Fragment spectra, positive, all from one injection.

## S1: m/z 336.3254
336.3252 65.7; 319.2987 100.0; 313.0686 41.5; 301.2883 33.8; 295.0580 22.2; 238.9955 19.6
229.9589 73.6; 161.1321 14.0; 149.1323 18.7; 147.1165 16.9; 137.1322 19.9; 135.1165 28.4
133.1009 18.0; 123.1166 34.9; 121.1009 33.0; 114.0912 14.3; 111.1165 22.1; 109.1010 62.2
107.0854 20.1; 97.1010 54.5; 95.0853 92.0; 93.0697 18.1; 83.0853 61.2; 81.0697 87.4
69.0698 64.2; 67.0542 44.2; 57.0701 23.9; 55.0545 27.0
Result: Likely formula C22H41NO ([M+H]+, ion C22H42NO+). Confidence 0.91. Retention time: 8.8 min.
Assigned peaks: m/z 336.3252 C22H42NO+ precursor; m/z 319.2987 C22H39O+ (NH3 lost); m/z 301.2883 C22H37+ (H2O + NH3 lost); m/z 161.1321 C12H17+ (C10H25NO lost); m/z 149.1323 C11H17+ (C11H25NO lost); m/z 147.1165 C11H15+ (C11H27NO lost); m/z 137.1322 C10H17+ (C12H25NO lost); m/z 135.1165 C10H15+; m/z 133.1009 C10H13+; m/z 123.1166 C9H15+; m/z 121.1009 C9H13+; m/z 114.0912 C6H12NO+; m/z 111.1165 C8H15+; m/z 109.1010 C8H13+; m/z 107.0854 C8H11+; m/z 97.1010 C7H13+; m/z 95.0853 C7H11+; m/z 93.0697 C7H9+; m/z 83.0853 C6H11+; m/z 81.0697 C6H9+; m/z 69.0698 C5H9+; m/z 67.0542 C5H7+; m/z 57.0701 C4H9+; m/z 55.0545 C4H7+

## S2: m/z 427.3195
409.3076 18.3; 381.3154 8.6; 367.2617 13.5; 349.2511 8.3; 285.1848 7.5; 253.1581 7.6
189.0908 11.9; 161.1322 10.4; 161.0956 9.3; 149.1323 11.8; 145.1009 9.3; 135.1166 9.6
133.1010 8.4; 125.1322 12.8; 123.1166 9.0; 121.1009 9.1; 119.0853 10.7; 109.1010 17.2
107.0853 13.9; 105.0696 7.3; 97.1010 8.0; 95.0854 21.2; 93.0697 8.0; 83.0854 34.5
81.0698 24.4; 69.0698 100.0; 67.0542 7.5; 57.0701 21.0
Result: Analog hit: Ergosterol peroxide | CC(C)C(C)C=CC(C)C1CCC2C1(C)CCC1C23C=CC2(CC(O)CCC12C)OO3 | [M+H]+ | delta -2.0157 | -H2. (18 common, 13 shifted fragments) That gives C28H42O3 ([M+H]+). The scaffold is a hypothesis. Retention time: 8.9 min.
Assigned peaks: m/z 189.0908 C12H13O2+; m/z 161.1322 C12H17+; m/z 161.0956 C11H13O+; m/z 149.1323 C11H17+; m/z 145.1009 C11H13+; m/z 135.1166 C10H15+; m/z 133.1010 C10H13+; m/z 123.1166 C9H15+; m/z 121.1009 C9H13+; m/z 119.0853 C9H11+; m/z 109.1010 C8H13+; m/z 107.0853 C8H11+; m/z 105.0696 C8H9+; m/z 97.1010 C7H13+; m/z 95.0854 C7H11+; m/z 93.0697 C7H9+; m/z 83.0854 C6H11+; m/z 81.0698 C6H9+; m/z 69.0698 C5H9+; m/z 67.0542 C5H7+; m/z 57.0701 C4H9+

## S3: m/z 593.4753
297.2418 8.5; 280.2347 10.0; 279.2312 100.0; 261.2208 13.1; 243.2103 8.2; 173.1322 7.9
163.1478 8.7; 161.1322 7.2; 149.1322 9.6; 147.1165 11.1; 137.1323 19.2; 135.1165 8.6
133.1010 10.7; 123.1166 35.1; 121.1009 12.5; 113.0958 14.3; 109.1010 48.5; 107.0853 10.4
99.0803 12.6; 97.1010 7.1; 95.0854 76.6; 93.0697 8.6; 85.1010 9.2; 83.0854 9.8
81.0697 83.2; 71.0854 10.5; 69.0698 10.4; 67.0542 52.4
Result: Composition C36H65O6+; not identified further. Confidence 0.99. Retention time: 8.9 min.
Assigned peaks: m/z 297.2418 C18H33O3+; m/z 279.2312 C18H31O2+; m/z 261.2208 C18H29O+; m/z 243.2103 C18H27+; m/z 173.1322 C13H17+; m/z 163.1478 C12H19+; m/z 161.1322 C12H17+; m/z 149.1322 C11H17+; m/z 147.1165 C11H15+; m/z 137.1323 C10H17+; m/z 135.1165 C10H15+; m/z 133.1010 C10H13+; m/z 123.1166 C9H15+; m/z 121.1009 C9H13+; m/z 113.0958 C7H13O+; m/z 109.1010 C8H13+; m/z 107.0853 C8H11+; m/z 99.0803 C6H11O+; m/z 97.1010 C7H13+; m/z 95.0854 C7H11+; m/z 93.0697 C7H9+; m/z 85.1010 C6H13+; m/z 83.0854 C6H11+; m/z 81.0697 C6H9+; m/z 71.0854 C5H11+; m/z 69.0698 C5H9+; m/z 67.0542 C5H7+

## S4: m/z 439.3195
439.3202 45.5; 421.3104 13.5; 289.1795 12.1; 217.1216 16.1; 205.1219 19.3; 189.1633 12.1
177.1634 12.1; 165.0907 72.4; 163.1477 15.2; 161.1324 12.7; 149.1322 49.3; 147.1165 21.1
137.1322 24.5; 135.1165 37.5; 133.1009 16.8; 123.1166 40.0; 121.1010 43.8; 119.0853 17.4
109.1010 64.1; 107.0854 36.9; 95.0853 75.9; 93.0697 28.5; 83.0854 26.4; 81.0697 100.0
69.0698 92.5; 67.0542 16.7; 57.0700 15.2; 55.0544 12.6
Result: Composition C29H43O3+; not identified further. Confidence 1.00. Retention time: 8.9 min.
Ranked candidates: CC(C)=CCCC(C)=CCCC(C)=CCCC(C)(O)CCC12OC1(C)C(=O)C(C)=C(C)C2=O as [M+H-H2O]+: 0.18; CC(C)=CCCC(C)=CCCC(C)=CCCC(C)(O)CCC1=C(C)C(=O)C2(C)OC2(C)C1=O as [M+H-H2O]+: 0.07; CC(C)=CCCC(C)=CCCC(C)=CCCC1(C)CCc2c(C=O)c(O)c(C)c(C)c2O1 as [M+H]+: 0.07; not listed: 0.68
Assigned peaks: m/z 439.3202 C29H43O3+ precursor; m/z 421.3104 C29H41O2+ (H2O lost); m/z 289.1795 C18H25O3+ (C11H18 lost); m/z 217.1216 C14H17O2+; m/z 205.1219 C13H17O2+; m/z 189.1633 C14H21+; m/z 177.1634 C13H21+; m/z 165.0907 C10H13O2+; m/z 163.1477 C12H19+; m/z 161.1324 C12H17+; m/z 149.1322 C11H17+; m/z 147.1165 C11H15+; m/z 137.1322 C10H17+; m/z 135.1165 C10H15+; m/z 133.1009 C10H13+; m/z 123.1166 C9H15+; m/z 121.1010 C9H13+; m/z 119.0853 C9H11+; m/z 109.1010 C8H13+; m/z 107.0854 C8H11+; m/z 95.0853 C7H11+; m/z 93.0697 C7H9+; m/z 83.0854 C6H11+; m/z 81.0697 C6H9+; m/z 69.0698 C5H9+; m/z 67.0542 C5H7+; m/z 57.0700 C4H9+; m/z 55.0544 C4H7+

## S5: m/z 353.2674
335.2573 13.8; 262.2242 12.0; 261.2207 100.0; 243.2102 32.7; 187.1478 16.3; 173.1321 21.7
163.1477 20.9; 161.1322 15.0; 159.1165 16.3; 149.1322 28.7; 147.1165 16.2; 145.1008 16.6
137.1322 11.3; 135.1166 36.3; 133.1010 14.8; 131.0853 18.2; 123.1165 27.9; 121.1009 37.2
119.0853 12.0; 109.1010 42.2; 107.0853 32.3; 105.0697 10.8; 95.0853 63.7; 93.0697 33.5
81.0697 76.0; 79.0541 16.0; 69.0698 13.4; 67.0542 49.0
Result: Composition C21H37O4+; not identified further. Confidence 1.00. Retention time: 9.0 min.
Assigned peaks: m/z 335.2573 C21H35O3+ (H2O lost); m/z 261.2207 C18H29O+ (C3H8O3 lost); m/z 243.2102 C18H27+ (C3H10O4 lost); m/z 187.1478 C14H19+ (C7H18O4 lost); m/z 173.1321 C13H17+ (C8H20O4 lost); m/z 163.1477 C12H19+ (C9H18O4 lost); m/z 161.1322 C12H17+ (C9H20O4 lost); m/z 159.1165 C12H15+ (C9H22O4 lost); m/z 149.1322 C11H17+; m/z 147.1165 C11H15+; m/z 145.1008 C11H13+; m/z 137.1322 C10H17+; m/z 135.1166 C10H15+; m/z 133.1010 C10H13+; m/z 131.0853 C10H11+; m/z 123.1165 C9H15+; m/z 121.1009 C9H13+; m/z 119.0853 C9H11+; m/z 109.1010 C8H13+; m/z 107.0853 C8H11+; m/z 105.0697 C8H9+; m/z 95.0853 C7H11+; m/z 93.0697 C7H9+; m/z 81.0697 C6H9+; m/z 79.0541 C6H7+; m/z 69.0698 C5H9+; m/z 67.0542 C5H7+

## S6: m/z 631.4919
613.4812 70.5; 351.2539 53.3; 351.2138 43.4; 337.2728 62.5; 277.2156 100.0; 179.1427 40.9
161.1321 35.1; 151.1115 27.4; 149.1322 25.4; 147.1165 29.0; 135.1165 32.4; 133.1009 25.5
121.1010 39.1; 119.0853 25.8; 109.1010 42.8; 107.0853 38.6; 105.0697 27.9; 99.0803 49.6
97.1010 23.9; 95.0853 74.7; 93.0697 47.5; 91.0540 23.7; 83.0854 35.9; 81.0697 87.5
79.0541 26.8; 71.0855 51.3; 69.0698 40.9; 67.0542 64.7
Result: Composition C39H67O6+; not identified further. Confidence 0.97. Retention time: 8.7 min.
Assigned peaks: m/z 613.4812 C39H65O5+ (H2O lost); m/z 337.2728 C21H37O3+; m/z 277.2156 C18H29O2+; m/z 179.1427 C12H19O+; m/z 161.1321 C12H17+; m/z 151.1115 C10H15O+; m/z 149.1322 C11H17+; m/z 147.1165 C11H15+; m/z 135.1165 C10H15+; m/z 133.1009 C10H13+; m/z 121.1010 C9H13+; m/z 119.0853 C9H11+; m/z 109.1010 C8H13+; m/z 107.0853 C8H11+; m/z 105.0697 C8H9+; m/z 99.0803 C6H11O+; m/z 97.1010 C7H13+; m/z 95.0853 C7H11+; m/z 93.0697 C7H9+; m/z 91.0540 C7H7+; m/z 83.0854 C6H11+; m/z 81.0697 C6H9+; m/z 79.0541 C6H7+; m/z 71.0855 C5H11+; m/z 69.0698 C5H9+; m/z 67.0542 C5H7+

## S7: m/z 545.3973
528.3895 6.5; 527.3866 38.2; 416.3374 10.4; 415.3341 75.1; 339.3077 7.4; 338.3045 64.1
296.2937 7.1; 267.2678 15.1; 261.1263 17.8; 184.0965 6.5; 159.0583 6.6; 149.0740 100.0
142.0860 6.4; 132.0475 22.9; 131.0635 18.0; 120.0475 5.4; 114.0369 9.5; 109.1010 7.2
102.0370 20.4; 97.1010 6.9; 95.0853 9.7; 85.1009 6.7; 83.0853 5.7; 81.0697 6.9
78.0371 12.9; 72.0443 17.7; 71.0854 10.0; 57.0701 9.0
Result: Likely formula C29H56N2O5S ([M+H]+, ion C29H57N2O5S+). Confidence 0.96. Retention time: 8.7 min.
Ranked candidates for C29H56N2O5S [M+H]+: CCCCCCCCCCCCCCCCCC(=O)SCCNC(=O)CCNC(=O)C(O)C(C)(C)CO (in silico): 0.21; not listed: 0.79
Assigned peaks: m/z 527.3866 C29H55N2O4S+ (H2O lost); m/z 415.3341 C23H47N2O2S+ (C6H10O3 lost); m/z 338.3045 C21H40NO2+; m/z 296.2937 C19H38NO+; m/z 267.2678 C18H35O+; m/z 184.0965 C9H14NO3+; m/z 159.0583 C6H11N2OS+; m/z 149.0740 C5H13N2OS+; m/z 142.0860 C7H12NO2+; m/z 132.0475 C5H10NOS+; m/z 131.0635 C5H11N2S+; m/z 120.0475 C4H10NOS+; m/z 114.0369 C5H8NS+; m/z 109.1010 C8H13+; m/z 102.0370 C4H8NS+; m/z 97.1010 C7H13+; m/z 95.0853 C7H11+; m/z 85.1009 C6H13+; m/z 83.0853 C6H11+; m/z 81.0697 C6H9+; m/z 78.0371 C2H8NS+; m/z 72.0443 C3H6NO+; m/z 71.0854 C5H11+; m/z 57.0701 C4H9+

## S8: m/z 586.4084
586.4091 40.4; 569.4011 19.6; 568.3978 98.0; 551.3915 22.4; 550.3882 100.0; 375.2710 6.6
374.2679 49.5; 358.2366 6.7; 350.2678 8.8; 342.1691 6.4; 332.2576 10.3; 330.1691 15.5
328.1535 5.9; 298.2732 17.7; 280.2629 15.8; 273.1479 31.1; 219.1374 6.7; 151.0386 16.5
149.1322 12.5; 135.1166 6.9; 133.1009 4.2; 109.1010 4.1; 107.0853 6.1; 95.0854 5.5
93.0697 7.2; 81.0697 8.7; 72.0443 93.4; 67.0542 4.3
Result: Composition C35H56NO6+; not identified further. Confidence 0.95. Retention time: 9.0 min.
Assigned peaks: m/z 586.4091 C35H56NO6+ precursor; m/z 568.3978 C35H54NO5+ (H2O lost); m/z 550.3882 C35H52NO4+ (2 H2O lost); m/z 374.2679 C23H36NO3+; m/z 358.2366 C22H32NO3+; m/z 350.2678 C21H36NO3+; m/z 342.1691 C20H24NO4+; m/z 332.2576 C21H34NO2+; m/z 330.1691 C19H24NO4+; m/z 328.1535 C19H22NO4+; m/z 298.2732 C18H36NO2+; m/z 280.2629 C18H34NO+; m/z 273.1479 C17H21O3+; m/z 219.1374 C14H19O2+; m/z 151.0386 C8H7O3+; m/z 149.1322 C11H17+; m/z 135.1166 C10H15+; m/z 133.1009 C10H13+; m/z 109.1010 C8H13+; m/z 107.0853 C8H11+; m/z 95.0854 C7H11+; m/z 93.0697 C7H9+; m/z 81.0697 C6H9+; m/z 72.0443 C3H6NO+; m/z 67.0542 C5H7+

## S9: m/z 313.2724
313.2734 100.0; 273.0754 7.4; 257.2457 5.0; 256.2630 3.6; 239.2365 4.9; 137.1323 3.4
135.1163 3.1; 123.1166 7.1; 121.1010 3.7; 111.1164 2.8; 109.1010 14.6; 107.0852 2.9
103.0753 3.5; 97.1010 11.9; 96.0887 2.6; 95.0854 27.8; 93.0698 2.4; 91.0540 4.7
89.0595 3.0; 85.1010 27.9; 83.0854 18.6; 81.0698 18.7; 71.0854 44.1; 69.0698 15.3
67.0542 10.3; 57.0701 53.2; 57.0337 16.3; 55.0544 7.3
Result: Composition C19H37O3+; not identified further. Possibly formed in the source. Confidence 1.00. Retention time: 8.8 min.
Assigned peaks: m/z 313.2734 C19H37O3+ precursor; m/z 239.2365 C16H31O+ (C3H6O2 lost); m/z 137.1323 C10H17+ (C9H20O3 lost); m/z 135.1163 C10H15+ (C9H22O3 lost); m/z 123.1166 C9H15+ (C10H22O3 lost); m/z 121.1010 C9H13+ (C10H24O3 lost); m/z 111.1164 C8H15+; m/z 109.1010 C8H13+; m/z 107.0852 C8H11+; m/z 103.0753 C5H11O2+; m/z 97.1010 C7H13+; m/z 95.0854 C7H11+; m/z 93.0698 C7H9+; m/z 91.0540 C7H7+; m/z 85.1010 C6H13+; m/z 83.0854 C6H11+; m/z 81.0698 C6H9+; m/z 71.0854 C5H11+; m/z 69.0698 C5H9+; m/z 67.0542 C5H7+; m/z 57.0701 C4H9+; m/z 57.0337 C3H5O+; m/z 55.0544 C4H7+

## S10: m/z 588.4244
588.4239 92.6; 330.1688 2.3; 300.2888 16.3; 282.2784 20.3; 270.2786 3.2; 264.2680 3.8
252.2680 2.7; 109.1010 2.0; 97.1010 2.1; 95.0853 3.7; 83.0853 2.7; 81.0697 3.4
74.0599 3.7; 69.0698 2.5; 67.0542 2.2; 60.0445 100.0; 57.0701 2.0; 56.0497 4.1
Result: Tentative composition C35H58NO6+. Confidence 0.81. Retention time: 8.7 min.
Assigned peaks: m/z 588.4239 C35H58NO6+ precursor; m/z 300.2888 C18H38NO2+; m/z 282.2784 C18H36NO+; m/z 60.0445 C2H6NO+; m/z 56.0497 C3H6N+

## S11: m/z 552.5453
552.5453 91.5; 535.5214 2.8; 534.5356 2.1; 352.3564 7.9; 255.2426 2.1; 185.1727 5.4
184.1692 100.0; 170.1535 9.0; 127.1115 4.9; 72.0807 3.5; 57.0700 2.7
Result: Likely formula C34H69N3O2 ([M+H]+, ion C34H70N3O2+). Confidence 0.97. Retention time: 8.8 min.
Assigned peaks: m/z 552.5453 C34H70N3O2+ precursor; m/z 352.3564 C23H46NO+; m/z 184.1692 C11H22NO+; m/z 170.1535 C10H20NO+; m/z 127.1115 C8H15O+

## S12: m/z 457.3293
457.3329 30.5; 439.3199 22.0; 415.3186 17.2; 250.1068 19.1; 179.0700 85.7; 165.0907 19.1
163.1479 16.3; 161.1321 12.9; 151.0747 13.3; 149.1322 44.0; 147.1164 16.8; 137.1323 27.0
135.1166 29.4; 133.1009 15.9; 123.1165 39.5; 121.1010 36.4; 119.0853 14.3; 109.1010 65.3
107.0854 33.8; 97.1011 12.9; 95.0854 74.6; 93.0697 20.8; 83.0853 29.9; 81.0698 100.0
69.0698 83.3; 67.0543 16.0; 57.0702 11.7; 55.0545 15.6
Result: Level 3: related to the [M+H]+ ion of Ergosterol peroxide, CC(C)C(C)C=CC(C)C1CCC2C1(C)CCC1C23C=CC2(CC(O)CCC12C)OO3, with +CO (+27.9949 Da). (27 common, 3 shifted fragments) Ion C29H45O4+, neutral C29H44O4. The scaffold is a hypothesis. Retention time: 8.7 min.
Assigned peaks: m/z 457.3329 C29H45O4+ precursor; m/z 439.3199 C29H43O3+ (H2O lost); m/z 163.1479 C12H19+; m/z 161.1321 C12H17+; m/z 149.1322 C11H17+; m/z 147.1164 C11H15+; m/z 137.1323 C10H17+; m/z 135.1166 C10H15+; m/z 133.1009 C10H13+; m/z 123.1165 C9H15+; m/z 121.1010 C9H13+; m/z 119.0853 C9H11+; m/z 109.1010 C8H13+; m/z 107.0854 C8H11+; m/z 97.1011 C7H13+; m/z 95.0854 C7H11+; m/z 93.0697 C7H9+; m/z 83.0853 C6H11+; m/z 81.0698 C6H9+; m/z 69.0698 C5H9+; m/z 67.0543 C5H7+; m/z 57.0702 C4H9+; m/z 55.0545 C4H7+

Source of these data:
Species: Alternaria
MS platform: Q Exactive
Sample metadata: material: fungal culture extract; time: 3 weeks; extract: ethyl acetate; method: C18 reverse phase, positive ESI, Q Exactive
Title: Chemical and Genetic Fungal Diversity
Keywords: LCMS, ALTERNARIA
